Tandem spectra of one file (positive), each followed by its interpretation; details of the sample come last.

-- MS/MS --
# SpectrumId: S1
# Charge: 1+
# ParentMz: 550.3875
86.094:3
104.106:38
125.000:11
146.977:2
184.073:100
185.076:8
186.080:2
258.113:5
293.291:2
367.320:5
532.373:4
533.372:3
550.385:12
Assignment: [M+H]+ of LPC 20:1, C28H56NO7P. Confidence 0.97. Observed at 270 s.
Peaks: 550.385: C28H57NO7P+ precursor; 367.320: C23H43O3+ loss of C5H14NO4P; 184.073: C5H15NO4P+; 125.000: C2H6O4P+; 104.106: C5H14NO+

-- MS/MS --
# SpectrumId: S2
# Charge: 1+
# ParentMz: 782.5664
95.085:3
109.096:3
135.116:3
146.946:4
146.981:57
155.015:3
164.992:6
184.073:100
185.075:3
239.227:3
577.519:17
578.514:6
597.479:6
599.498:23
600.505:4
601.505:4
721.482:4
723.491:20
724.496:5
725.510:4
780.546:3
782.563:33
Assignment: The ion is C42H82NNaO8P+. Class: Glycerophospholipids. Confidence 1.00. Observed at 273 s.
Peaks: 782.563: C42H82NNaO8P+ precursor; 723.491: C39H73NaO8P+ loss of C3H9N; 577.519: C40H67NO+•; 164.992: C2H7NaO5P+; 146.981: C2H5NaO4P+

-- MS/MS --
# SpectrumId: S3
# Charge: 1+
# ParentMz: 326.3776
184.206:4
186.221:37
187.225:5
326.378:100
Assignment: [M]+ of C22H48N: Didecyl-dimethylammonium, CCCCCCCCCC[N+](C)(C)CCCCCCCCCC, or an isomer much like it. Confidence 0.95. Observed at 276 s.
Peaks: 326.378: C22H48N+ precursor; 186.221: C12H28N+ loss of C10H20; 184.206: C12H26N+ loss of C10H22
Candidates for C22H48N [M]+, with the chance of each: Didecyl-dimethylammonium, CCCCCCCCCC[N+](C)(C)CCCCCCCCCC, p=0.48; not listed, p=0.52

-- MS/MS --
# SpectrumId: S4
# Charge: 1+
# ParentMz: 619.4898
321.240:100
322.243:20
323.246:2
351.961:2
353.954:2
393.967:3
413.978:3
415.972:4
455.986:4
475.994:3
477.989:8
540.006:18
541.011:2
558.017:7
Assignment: The ion is C36H68NaO6+. Confidence 0.90. Observed at 281 s.
Peaks: 321.240: C20H33O3+

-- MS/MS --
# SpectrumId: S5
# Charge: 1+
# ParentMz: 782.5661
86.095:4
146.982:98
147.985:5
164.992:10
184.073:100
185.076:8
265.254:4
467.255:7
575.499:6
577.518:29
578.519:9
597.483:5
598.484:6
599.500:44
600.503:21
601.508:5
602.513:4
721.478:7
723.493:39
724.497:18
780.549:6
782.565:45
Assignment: The ion is C42H82NNaO8P+. Confidence 1.00. Observed at 304 s.
Peaks: 782.565: C42H82NNaO8P+ precursor; 723.493: C39H73NaO8P+ loss of C3H9N; 577.518: C37H69O4+; 164.992: C2H7NaO5P+; 146.982: C2H5NaO4P+; 86.095: C5H12N+

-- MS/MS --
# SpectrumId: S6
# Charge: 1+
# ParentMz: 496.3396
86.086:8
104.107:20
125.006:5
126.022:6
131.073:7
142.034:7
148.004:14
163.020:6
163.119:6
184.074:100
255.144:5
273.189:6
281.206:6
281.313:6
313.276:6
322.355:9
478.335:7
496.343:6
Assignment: LPC 16:0, C24H50NO7P, [M+H]+; lysophosphatidylcholine by its class-specific fragments. Observed at 313 s.
Peaks: 496.343: C24H51NO7P+ precursor; 104.107: C5H14NO+

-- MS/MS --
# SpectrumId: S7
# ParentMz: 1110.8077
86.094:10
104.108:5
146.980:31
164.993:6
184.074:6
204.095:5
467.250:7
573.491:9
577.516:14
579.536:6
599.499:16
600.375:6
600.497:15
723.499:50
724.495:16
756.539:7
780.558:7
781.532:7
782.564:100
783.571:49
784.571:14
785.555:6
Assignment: Unassigned. Observed at 327 s.

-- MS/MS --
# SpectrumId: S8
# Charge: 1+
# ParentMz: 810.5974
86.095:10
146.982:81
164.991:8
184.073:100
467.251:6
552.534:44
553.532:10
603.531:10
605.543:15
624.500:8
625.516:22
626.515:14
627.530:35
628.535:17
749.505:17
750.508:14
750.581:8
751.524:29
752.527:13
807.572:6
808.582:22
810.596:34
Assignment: The ion is C44H86NNaO8P+. Confidence 0.95. Observed at 334 s.
Peaks: 810.596: C44H86NNaO8P+ precursor; 751.524: C41H77NaO8P+ loss of C3H9N; 605.543: C37H74NaO4+; 553.532: C39H69O+; 552.534: C35H70NO3+; 467.251: C23H41NaO6P+; 164.991: C2H7NaO5P+; 146.982: C2H5NaO4P+

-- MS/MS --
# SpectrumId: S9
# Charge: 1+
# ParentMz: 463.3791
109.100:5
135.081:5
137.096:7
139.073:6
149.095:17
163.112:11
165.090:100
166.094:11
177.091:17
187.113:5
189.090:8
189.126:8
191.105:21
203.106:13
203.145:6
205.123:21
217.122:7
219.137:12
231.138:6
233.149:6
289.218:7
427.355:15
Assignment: C29H51O4+; most likely C29H50O4 as [M+H]+. No structure assigned. Class: Prenol lipids. Confidence 0.96. Observed at 348 s.
Peaks: 427.355: C29H47O2+ loss of 2 H2O; 219.137: C14H19O2+; 217.122: C14H17O2+; 203.106: C13H15O2+; 191.105: C12H15O2+; 189.126: C13H17O+; 189.090: C12H13O2+; 177.091: C11H13O2+; 165.090: C10H13O2+; 149.095: C10H13O+; 137.096: C9H13O+; 109.100: C8H13+
Candidates for C29H50O4 [M+H]+, with the chance of each: Cc1c(C)c2c(c(C)c1O)CCC(C)(CCCC(C)CCCC(C)(O)CCCC(C)(C)O)O2, p=0.22; Cc1c(C)c2c(c(C)c1O)CCC(C)(CCCC(C)CC(O)CC(C)CCCC(C)(C)O)O2, p=0.05; CC1=C(C)C(=O)C(CCC(C)(O)CCCC(C)CCCC(C)CCCC(C)CO)=C(C)C1=O, p=0.04; not listed, p=0.69

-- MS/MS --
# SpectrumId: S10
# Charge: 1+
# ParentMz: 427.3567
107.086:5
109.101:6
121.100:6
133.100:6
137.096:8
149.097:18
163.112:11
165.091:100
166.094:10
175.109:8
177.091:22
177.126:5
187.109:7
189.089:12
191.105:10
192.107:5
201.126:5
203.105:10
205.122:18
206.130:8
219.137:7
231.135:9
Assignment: The ion is C29H47O2+. Confidence 0.94. Observed at 349 s.
Peaks: 219.137: C14H19O2+; 205.122: C13H17O2+; 203.105: C13H15O2+; 201.126: C14H17O+; 191.105: C12H15O2+; 177.126: C12H17O+; 165.091: C10H13O2+; 163.112: C11H15O+; 137.096: C9H13O+; 133.100: C10H13+; 121.100: C9H13+; 109.101: C8H13+; 107.086: C8H11+
Candidates for C29H46O2 [M+H]+, with the chance of each: CC(C)=CCCC(C)=CCCC(C)CCCC1(C)CCc2c(C)c(O)c(C)c(C)c2O1, p=0.48; not listed, p=0.52

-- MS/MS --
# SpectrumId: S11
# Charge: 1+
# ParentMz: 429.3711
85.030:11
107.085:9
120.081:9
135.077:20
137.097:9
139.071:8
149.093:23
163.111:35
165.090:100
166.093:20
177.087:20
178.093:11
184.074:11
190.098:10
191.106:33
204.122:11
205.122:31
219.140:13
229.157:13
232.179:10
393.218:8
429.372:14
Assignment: The ion is C29H49O2+. Confidence 0.97. Observed at 359 s.
Peaks: 429.372: C29H49O2+ precursor; 229.157: C16H21O+; 205.122: C13H17O2+; 191.106: C12H15O2+; 190.098: C12H14O2+•; 165.090: C10H13O2+; 163.111: C11H15O+; 107.085: C8H11+

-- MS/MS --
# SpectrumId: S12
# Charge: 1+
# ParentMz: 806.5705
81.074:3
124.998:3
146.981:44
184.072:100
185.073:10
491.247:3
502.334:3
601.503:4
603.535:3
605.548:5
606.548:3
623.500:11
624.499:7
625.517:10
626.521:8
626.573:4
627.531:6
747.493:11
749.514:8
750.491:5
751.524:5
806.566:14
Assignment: C46H81NO8P+; most likely C46H80NO8P as [M+H]+. No structure assigned. Confidence 0.90. Observed at 377 s.
Peaks: 806.566: C46H81NO8P+ precursor; 751.524: C43H76O8P+ loss of C3H5N; 747.493: C43H72O8P+ loss of C3H9N; 627.531: C41H71O4+ loss of C5H10NO4P; 625.517: C41H69O4+ loss of C5H12NO4P; 605.548: C39H73O4+; 184.072: C5H15NO4P+

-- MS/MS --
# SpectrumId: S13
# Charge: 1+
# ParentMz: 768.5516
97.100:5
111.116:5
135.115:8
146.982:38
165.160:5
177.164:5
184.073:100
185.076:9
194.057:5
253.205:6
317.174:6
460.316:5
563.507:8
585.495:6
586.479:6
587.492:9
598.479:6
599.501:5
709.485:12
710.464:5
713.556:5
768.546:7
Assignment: Tentative composition C43H79NO8P+. Observed at 382 s.
Peaks: 768.546: C43H79NO8P+ precursor; 599.501: C39H67O4+ loss of C4H12NO4P; 586.479: C37H64NO4+ loss of C6H15O4P; 460.316: C24H47NO5P+; 317.174: C19H25O4+; 194.057: C6H13NO4P+; 184.073: C5H15NO4P+; 177.164: C13H21+; 111.116: C8H15+; 97.100: C7H13+

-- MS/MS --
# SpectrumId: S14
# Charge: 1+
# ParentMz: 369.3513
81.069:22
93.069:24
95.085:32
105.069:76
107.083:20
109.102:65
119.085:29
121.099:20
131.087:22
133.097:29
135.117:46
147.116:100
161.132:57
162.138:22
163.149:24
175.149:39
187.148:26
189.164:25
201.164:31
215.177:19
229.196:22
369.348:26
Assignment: The ion is C27H45+. Confidence 1.00. Observed at 401 s.
Peaks: 369.348: C27H45+ precursor; 187.148: C14H19+ loss of C13H26; 161.132: C12H17+; 147.116: C11H15+; 135.117: C10H15+; 119.085: C9H11+; 105.069: C8H9+; 95.085: C7H11+; 93.069: C7H9+; 81.069: C6H9+

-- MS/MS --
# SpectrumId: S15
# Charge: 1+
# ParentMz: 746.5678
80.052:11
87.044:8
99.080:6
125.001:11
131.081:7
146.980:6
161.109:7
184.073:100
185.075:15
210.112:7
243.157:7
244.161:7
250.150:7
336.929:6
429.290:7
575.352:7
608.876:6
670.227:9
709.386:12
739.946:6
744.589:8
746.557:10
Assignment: C41H81NO8P+; most likely C41H80NO8P as [M+H]+. No structure assigned. Class: Glycerophospholipids. Confidence 0.94. Observed at 427 s.
Peaks: 746.557: C41H81NO8P+ precursor; 243.157: C13H23O4+; 210.112: C11H16NO3+; 184.073: C5H15NO4P+; 99.080: C6H11O+; 87.044: C4H7O2+

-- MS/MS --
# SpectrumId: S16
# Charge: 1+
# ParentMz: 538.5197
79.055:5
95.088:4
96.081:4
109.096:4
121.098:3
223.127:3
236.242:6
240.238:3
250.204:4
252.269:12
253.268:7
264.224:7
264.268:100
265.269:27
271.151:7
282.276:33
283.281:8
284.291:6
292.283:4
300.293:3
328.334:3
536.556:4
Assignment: [M+H]+ of Cer 18:1;O2/16:0, C34H67NO3 (rule-based lipid annotation). Observed at 428 s.
Peaks: 264.268: C18H34N+; 96.081: C6H10N+

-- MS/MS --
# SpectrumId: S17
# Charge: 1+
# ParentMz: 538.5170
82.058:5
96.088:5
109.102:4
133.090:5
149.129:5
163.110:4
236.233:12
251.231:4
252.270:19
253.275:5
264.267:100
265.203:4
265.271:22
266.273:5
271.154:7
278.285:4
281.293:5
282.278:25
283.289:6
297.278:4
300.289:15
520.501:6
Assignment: ceramide; Cer 18:1;O2/16:0; C34H67NO3; [M+H]+. Double-bond positions are not determined. Observed at 430 s.
Peaks: 300.289: C18H38NO2+; 297.278: C19H37O2+; 282.278: C18H36NO+; 264.267: C18H34N+

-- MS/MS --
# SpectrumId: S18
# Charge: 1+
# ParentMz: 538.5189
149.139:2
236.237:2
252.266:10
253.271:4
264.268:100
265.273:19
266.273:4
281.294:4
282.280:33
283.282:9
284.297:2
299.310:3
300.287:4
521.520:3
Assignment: [M+H]+ of Cer 18:1;O2/16:0, C34H67NO3 (rule-based lipid annotation). Observed at 439 s.
Peaks: 264.268: C18H34N+

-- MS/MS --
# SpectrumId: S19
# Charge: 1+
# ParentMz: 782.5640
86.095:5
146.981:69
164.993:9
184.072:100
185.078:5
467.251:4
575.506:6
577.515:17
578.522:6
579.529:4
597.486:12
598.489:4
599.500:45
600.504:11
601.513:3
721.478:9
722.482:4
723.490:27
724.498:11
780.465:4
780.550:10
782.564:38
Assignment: The ion is C42H82NNaO8P+. Confidence 0.97. Observed at 480 s.
Peaks: 782.564: C42H82NNaO8P+ precursor; 723.490: C39H73NaO8P+ loss of C3H9N; 597.486: C39H65O4+ loss of C3H17NNaO4P; 579.529: C35H72NaO4+; 146.981: C2H5NaO4P+; 86.095: C5H12N+

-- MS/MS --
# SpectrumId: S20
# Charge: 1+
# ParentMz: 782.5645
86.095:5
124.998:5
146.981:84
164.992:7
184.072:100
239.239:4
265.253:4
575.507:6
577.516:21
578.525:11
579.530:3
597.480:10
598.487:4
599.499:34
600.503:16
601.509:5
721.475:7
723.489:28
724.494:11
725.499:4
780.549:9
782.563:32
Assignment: The ion is C42H82NNaO8P+. Confidence 1.00. Observed at 481 s.
Peaks: 782.563: C42H82NNaO8P+ precursor; 723.489: C39H73NaO8P+ loss of C3H9N; 577.516: C37H69O4+; 164.992: C2H7NaO5P+; 146.981: C2H5NaO4P+

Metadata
Sample origin: Mus musculus
Acquired on: impact
Genotype: ApoE knockout
Material: feces
Study: ApoE-Knockout Mice Hypoxia Antibiotics
